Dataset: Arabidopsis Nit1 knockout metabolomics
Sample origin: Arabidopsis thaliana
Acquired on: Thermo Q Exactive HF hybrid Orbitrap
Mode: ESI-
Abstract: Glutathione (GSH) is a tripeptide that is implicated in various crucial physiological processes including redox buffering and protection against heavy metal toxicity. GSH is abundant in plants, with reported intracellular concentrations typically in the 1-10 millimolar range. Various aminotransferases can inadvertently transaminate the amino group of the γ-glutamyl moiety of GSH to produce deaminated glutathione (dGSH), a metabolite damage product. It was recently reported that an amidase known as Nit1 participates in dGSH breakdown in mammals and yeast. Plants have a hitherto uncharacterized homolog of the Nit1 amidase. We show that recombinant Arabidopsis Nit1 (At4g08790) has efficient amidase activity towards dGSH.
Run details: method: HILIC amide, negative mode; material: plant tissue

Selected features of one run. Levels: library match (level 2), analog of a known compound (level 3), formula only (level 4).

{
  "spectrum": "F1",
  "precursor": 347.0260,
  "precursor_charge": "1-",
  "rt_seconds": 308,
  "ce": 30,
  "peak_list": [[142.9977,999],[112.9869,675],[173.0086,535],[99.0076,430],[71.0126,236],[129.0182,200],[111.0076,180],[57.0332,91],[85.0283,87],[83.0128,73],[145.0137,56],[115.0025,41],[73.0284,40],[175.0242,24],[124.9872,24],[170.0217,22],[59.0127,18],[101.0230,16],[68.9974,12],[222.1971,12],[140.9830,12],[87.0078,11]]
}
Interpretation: The ion is C12H11O12-.
Assigned peaks: 57.0332 = C3H5O- | 71.0126 = C3H3O2- | 73.0284 = C3H5O2- | 83.0128 = C4H3O2- | 85.0283 = C4H5O2- | 99.0076 = C4H3O3- | 111.0076 = C5H3O3- | 112.9869 = C4HO4- | 115.0025 = C4H3O4- | 129.0182 = C5H5O4- | 142.9977 = C5H3O5- | 145.0137 = C5H5O5- | 173.0086 = C6H5O6-

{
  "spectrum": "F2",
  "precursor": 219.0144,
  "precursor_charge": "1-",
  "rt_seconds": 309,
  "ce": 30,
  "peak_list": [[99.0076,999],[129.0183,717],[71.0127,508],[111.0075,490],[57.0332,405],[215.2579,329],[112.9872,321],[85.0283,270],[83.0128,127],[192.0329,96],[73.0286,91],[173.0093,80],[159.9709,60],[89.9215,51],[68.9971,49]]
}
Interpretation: The ion is C7H7O8-.
Assigned peaks: 57.0332 = C3H5O- | 68.9971 = C3HO2- | 71.0127 = C3H3O2- | 73.0286 = C3H5O2- | 83.0128 = C4H3O2- | 85.0283 = C4H5O2- | 99.0076 = C4H3O3- | 111.0075 = C5H3O3- | 112.9872 = C4HO4- | 129.0183 = C5H5O4- (C2H2O4 lost)

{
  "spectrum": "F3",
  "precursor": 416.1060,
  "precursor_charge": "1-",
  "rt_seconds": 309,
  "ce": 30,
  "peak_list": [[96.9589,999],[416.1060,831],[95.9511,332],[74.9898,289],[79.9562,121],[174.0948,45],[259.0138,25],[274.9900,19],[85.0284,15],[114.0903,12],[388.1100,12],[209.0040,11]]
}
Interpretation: Unknown.

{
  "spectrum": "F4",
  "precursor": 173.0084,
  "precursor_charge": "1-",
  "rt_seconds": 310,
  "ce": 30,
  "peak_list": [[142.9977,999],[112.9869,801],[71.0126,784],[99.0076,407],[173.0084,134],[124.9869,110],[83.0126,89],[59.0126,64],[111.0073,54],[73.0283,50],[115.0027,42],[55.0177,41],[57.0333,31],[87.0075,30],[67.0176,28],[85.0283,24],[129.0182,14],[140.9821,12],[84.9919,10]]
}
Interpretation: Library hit: Dehydroascorbic acid; C6H6O6; [M-H]-; O=C1OC(C(O)CO)C(=O)C1=O. Belongs to Organoheterocyclic compounds / Lactones.
Assigned peaks: 55.0177 = C3H3O- | 57.0333 = C3H5O- | 59.0126 = C2H3O2- acetate or sugar cross-ring ion | 67.0176 = C4H3O- | 71.0126 = C3H3O2- | 73.0283 = C3H5O2- (C3O4 lost) | 83.0126 = C4H3O2- (C2H2O4 lost) | 84.9919 = C3HO3- (C3H4O3 lost) | 85.0283 = C4H5O2- (C2O4 lost) | 87.0075 = C3H3O3- (C3H2O3 lost) | 99.0076 = C4H3O3- (C2H2O3 lost) | 111.0073 = C5H3O3- (CH2O3 lost) | 112.9869 = C4HO4- from *C1OC(=O)C(=O)C1=O | 115.0027 = C4H3O4- (C2H2O2 lost) | 129.0182 = C5H5O4- (CO2 lost) | 142.9977 = C5H3O5- (CH2O lost) | 173.0084 = C6H5O6- (precursor)

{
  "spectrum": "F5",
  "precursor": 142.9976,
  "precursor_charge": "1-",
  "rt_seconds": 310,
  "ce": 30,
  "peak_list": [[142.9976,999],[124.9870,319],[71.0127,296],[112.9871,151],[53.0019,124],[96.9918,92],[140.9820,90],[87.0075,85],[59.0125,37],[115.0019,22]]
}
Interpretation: The ion is C5H3O5-.
Assigned peaks: 53.0019 = C3HO- (C2H2O4 lost) | 59.0125 = C2H3O2- (C3O3 lost) | 71.0127 = C3H3O2- (C2O3 lost) | 87.0075 = C3H3O3- (C2O2 lost) | 96.9918 = C4HO3- (CH2O2 lost) | 112.9871 = C4HO4- (CH2O lost) | 115.0019 = C4H3O4- (CO lost) | 142.9976 = C5H3O5- (precursor)

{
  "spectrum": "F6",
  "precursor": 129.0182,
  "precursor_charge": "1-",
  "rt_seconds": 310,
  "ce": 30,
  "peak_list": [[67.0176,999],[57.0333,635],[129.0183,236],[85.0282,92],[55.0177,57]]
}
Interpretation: The ion is C5H5O4-.
Assigned peaks: 55.0177 = C3H3O- (C2H2O3 lost) | 57.0333 = C3H5O- (C2O3 lost) | 67.0176 = C4H3O- (CH2O3 lost) | 85.0282 = C4H5O2- (CO2 lost) | 129.0183 = C5H5O4- (precursor)

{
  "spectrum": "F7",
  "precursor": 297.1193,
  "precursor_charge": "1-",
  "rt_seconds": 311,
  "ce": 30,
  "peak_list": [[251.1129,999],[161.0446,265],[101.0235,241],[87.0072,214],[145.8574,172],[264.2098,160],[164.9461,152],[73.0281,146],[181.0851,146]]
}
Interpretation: The ion is C11H21O9-.
Assigned peaks: 73.0281 = C3H5O2- | 87.0072 = C3H3O3- | 101.0235 = C4H5O3- | 161.0446 = C6H9O5- | 181.0851 = C10H13O3- | 251.1129 = C10H19O7- (CH2O2 lost)

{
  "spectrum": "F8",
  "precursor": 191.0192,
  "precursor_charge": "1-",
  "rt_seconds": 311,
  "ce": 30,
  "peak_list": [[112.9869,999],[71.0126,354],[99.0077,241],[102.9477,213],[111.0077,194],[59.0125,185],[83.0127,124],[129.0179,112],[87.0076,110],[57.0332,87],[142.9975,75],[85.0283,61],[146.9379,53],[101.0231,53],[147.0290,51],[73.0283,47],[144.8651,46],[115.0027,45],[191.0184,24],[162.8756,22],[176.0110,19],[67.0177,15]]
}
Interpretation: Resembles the [M-H]- spectrum of Dehydroascorbic acid (O=C1OC(C(O)CO)C(=O)C1=O, m/z 173.0092); the precursor differs by +H2O. Ion formula C6H7O7-. Treat the relationship as a lead only.
Assigned peaks: 57.0332 = C3H5O- | 59.0125 = C2H3O2- | 67.0177 = C4H3O- | 71.0126 = C3H3O2- | 73.0283 = C3H5O2- | 83.0127 = C4H3O2- | 85.0283 = C4H5O2- | 87.0076 = C3H3O3- | 99.0077 = C4H3O3- (C2H4O4 lost) | 101.0231 = C4H5O3- (C2H2O4 lost) | 111.0077 = C5H3O3- (CH4O4 lost) | 112.9869 = C4HO4- (C2H6O3 lost) | 115.0027 = C4H3O4- (C2H4O3 lost) | 129.0179 = C5H5O4- (CH2O3 lost) | 142.9975 = C5H3O5- (CH4O2 lost) | 147.0290 = C5H7O5- (CO2 lost) | 191.0184 = C6H7O7- (precursor)

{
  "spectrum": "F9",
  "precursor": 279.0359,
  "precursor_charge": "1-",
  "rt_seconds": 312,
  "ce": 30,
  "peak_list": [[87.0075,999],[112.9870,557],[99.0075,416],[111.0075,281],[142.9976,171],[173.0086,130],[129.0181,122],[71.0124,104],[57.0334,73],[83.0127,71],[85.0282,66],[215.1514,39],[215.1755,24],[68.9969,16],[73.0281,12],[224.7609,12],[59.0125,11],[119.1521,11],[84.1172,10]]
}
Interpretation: Best ion formula, uncertain: C9H11O10-. Another ion of the same compound would help confirm this.
Assigned peaks: 57.0334 = C3H5O- | 71.0124 = C3H3O2- | 83.0127 = C4H3O2- | 85.0282 = C4H5O2- | 87.0075 = C3H3O3- | 99.0075 = C4H3O3- | 111.0075 = C5H3O3- | 112.9870 = C4HO4- | 129.0181 = C5H5O4- | 142.9976 = C5H3O5- | 173.0086 = C6H5O6-

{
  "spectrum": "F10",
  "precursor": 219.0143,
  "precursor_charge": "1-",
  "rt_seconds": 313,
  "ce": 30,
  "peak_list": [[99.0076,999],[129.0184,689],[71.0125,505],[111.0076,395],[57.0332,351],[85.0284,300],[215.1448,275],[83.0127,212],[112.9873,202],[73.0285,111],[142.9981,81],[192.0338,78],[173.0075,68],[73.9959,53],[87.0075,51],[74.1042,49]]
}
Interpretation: The ion is C7H7O8-.
Assigned peaks: 57.0332 = C3H5O- | 71.0125 = C3H3O2- | 73.0285 = C3H5O2- | 83.0127 = C4H3O2- | 85.0284 = C4H5O2- | 87.0075 = C3H3O3- | 99.0076 = C4H3O3- | 111.0076 = C5H3O3- | 112.9873 = C4HO4- | 129.0184 = C5H5O4- (C2H2O4 lost) | 142.9981 = C5H3O5- (C2H4O3 lost) | 173.0075 = C6H5O6- (CH2O2 lost)

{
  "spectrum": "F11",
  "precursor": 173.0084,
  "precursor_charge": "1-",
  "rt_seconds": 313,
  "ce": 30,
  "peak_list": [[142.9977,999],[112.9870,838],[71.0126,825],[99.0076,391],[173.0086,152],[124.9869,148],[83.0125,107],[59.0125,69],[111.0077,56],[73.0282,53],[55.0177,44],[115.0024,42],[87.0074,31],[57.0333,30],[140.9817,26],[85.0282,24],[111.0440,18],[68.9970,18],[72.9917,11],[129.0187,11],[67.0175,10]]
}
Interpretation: [M-H]- of Dehydroascorbic acid (C6H6O6); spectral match. O=C1OC(C(O)CO)C(=O)C1=O. (Organoheterocyclic compounds > Lactones).
Assigned peaks: 55.0177 = C3H3O- | 57.0333 = C3H5O- | 59.0125 = C2H3O2- acetate or sugar cross-ring ion | 67.0175 = C4H3O- | 68.9970 = C3HO2- | 71.0126 = C3H3O2- | 72.9917 = C2HO3- | 73.0282 = C3H5O2- (C3O4 lost) | 83.0125 = C4H3O2- (C2H2O4 lost) | 85.0282 = C4H5O2- (C2O4 lost) | 87.0074 = C3H3O3- (C3H2O3 lost) | 99.0076 = C4H3O3- (C2H2O3 lost) | 111.0077 = C5H3O3- (CH2O3 lost) | 112.9870 = C4HO4- from *C1OC(=O)C(=O)C1=O | 115.0024 = C4H3O4- (C2H2O2 lost) | 129.0187 = C5H5O4- (CO2 lost) | 142.9977 = C5H3O5- (CH2O lost) | 173.0086 = C6H5O6- (precursor)

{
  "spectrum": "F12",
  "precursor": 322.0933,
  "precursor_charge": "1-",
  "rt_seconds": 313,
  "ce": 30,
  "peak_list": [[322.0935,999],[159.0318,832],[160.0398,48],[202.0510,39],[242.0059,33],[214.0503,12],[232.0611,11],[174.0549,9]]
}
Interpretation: Unassigned.

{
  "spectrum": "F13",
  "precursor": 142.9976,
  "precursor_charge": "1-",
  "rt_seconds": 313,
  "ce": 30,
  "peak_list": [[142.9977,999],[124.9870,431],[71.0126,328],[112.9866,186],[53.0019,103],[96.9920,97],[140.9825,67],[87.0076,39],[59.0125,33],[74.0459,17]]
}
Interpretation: The ion is C5H3O5-.
Assigned peaks: 53.0019 = C3HO- (C2H2O4 lost) | 59.0125 = C2H3O2- (C3O3 lost) | 71.0126 = C3H3O2- (C2O3 lost) | 87.0076 = C3H3O3- (C2O2 lost) | 96.9920 = C4HO3- (CH2O2 lost) | 112.9866 = C4HO4- (CH2O lost) | 142.9977 = C5H3O5- (precursor)

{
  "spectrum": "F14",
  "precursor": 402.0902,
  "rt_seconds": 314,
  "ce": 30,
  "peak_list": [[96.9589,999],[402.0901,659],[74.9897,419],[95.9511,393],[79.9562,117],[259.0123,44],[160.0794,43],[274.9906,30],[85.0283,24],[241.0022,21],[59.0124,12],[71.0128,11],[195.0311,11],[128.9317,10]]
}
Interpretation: Unknown.

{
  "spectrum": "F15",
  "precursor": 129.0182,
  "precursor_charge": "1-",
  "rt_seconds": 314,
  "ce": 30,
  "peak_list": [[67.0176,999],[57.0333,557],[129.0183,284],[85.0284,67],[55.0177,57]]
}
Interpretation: The ion is C5H5O4-.
Assigned peaks: 55.0177 = C3H3O- (C2H2O3 lost) | 57.0333 = C3H5O- (C2O3 lost) | 67.0176 = C4H3O- (CH2O3 lost) | 85.0284 = C4H5O2- (CO2 lost) | 129.0183 = C5H5O4- (precursor)

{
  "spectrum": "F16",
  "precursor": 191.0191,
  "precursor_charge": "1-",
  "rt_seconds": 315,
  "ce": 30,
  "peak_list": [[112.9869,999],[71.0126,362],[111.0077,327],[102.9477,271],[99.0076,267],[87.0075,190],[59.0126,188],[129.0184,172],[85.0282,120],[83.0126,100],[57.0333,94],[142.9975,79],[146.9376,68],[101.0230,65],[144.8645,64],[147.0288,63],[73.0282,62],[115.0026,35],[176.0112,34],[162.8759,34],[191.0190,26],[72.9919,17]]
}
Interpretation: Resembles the [M-H]- spectrum of Dehydroascorbic acid (O=C1OC(C(O)CO)C(=O)C1=O, m/z 173.0092); the precursor differs by +H2O. That gives C6H7O7-. The formula is firmer than the structure.
Assigned peaks: 57.0333 = C3H5O- | 59.0126 = C2H3O2- | 71.0126 = C3H3O2- | 72.9919 = C2HO3- | 73.0282 = C3H5O2- | 83.0126 = C4H3O2- | 85.0282 = C4H5O2- | 87.0075 = C3H3O3- | 99.0076 = C4H3O3- (C2H4O4 lost) | 101.0230 = C4H5O3- (C2H2O4 lost) | 111.0077 = C5H3O3- (CH4O4 lost) | 112.9869 = C4HO4- (C2H6O3 lost) | 115.0026 = C4H3O4- (C2H4O3 lost) | 129.0184 = C5H5O4- (CH2O3 lost) | 142.9975 = C5H3O5- (CH4O2 lost) | 147.0288 = C5H7O5- (CO2 lost) | 191.0190 = C6H7O7- (precursor)

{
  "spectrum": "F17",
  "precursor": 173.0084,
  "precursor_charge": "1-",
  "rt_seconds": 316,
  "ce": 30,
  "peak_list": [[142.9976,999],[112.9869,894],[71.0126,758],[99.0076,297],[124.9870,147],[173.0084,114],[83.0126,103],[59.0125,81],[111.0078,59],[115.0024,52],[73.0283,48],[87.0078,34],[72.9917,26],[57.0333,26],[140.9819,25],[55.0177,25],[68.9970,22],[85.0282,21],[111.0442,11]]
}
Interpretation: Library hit: Dehydroascorbic acid; C6H6O6; [M-H]-; O=C1C(=O)C(=O)OC1C(O)CO. Isomers are not excluded. Class: Organoheterocyclic compounds / Lactones.
Assigned peaks: 55.0177 = C3H3O- | 57.0333 = C3H5O- | 59.0125 = C2H3O2- acetate or sugar cross-ring ion | 68.9970 = C3HO2- | 71.0126 = C3H3O2- | 72.9917 = C2HO3- | 73.0283 = C3H5O2- (C3O4 lost) | 83.0126 = C4H3O2- (C2H2O4 lost) | 85.0282 = C4H5O2- (C2O4 lost) | 87.0078 = C3H3O3- (C3H2O3 lost) | 99.0076 = C4H3O3- (C2H2O3 lost) | 111.0078 = C5H3O3- (CH2O3 lost) | 112.9869 = C4HO4- from *C1OC(=O)C(=O)C1=O | 115.0024 = C4H3O4- (C2H2O2 lost) | 142.9976 = C5H3O5- (CH2O lost) | 173.0084 = C6H5O6- (precursor)

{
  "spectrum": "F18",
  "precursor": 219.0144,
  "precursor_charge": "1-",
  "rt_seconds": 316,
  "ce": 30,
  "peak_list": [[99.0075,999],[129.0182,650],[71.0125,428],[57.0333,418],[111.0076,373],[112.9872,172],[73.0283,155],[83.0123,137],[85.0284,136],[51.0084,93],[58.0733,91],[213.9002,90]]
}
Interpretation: The ion is C7H7O8-.
Assigned peaks: 51.0084 = H3O3- | 57.0333 = C3H5O- | 71.0125 = C3H3O2- | 73.0283 = C3H5O2- | 83.0123 = C4H3O2- | 85.0284 = C4H5O2- | 99.0075 = C4H3O3- | 111.0076 = C5H3O3- | 112.9872 = C4HO4- | 129.0182 = C5H5O4- (C2H2O4 lost)

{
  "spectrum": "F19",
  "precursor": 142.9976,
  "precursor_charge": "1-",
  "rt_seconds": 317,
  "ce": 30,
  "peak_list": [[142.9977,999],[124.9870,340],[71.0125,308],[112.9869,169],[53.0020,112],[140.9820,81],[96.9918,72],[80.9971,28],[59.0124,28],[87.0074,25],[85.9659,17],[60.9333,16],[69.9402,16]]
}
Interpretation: The ion is C5H3O5-.
Assigned peaks: 53.0020 = C3HO- (C2H2O4 lost) | 59.0124 = C2H3O2- (C3O3 lost) | 71.0125 = C3H3O2- (C2O3 lost) | 80.9971 = C4HO2- (CH2O3 lost) | 87.0074 = C3H3O3- (C2O2 lost) | 96.9918 = C4HO3- (CH2O2 lost) | 112.9869 = C4HO4- (CH2O lost) | 142.9977 = C5H3O5- (precursor)

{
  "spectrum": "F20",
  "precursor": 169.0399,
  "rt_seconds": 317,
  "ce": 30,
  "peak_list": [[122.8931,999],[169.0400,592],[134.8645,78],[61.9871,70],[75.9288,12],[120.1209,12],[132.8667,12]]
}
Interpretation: Unknown.
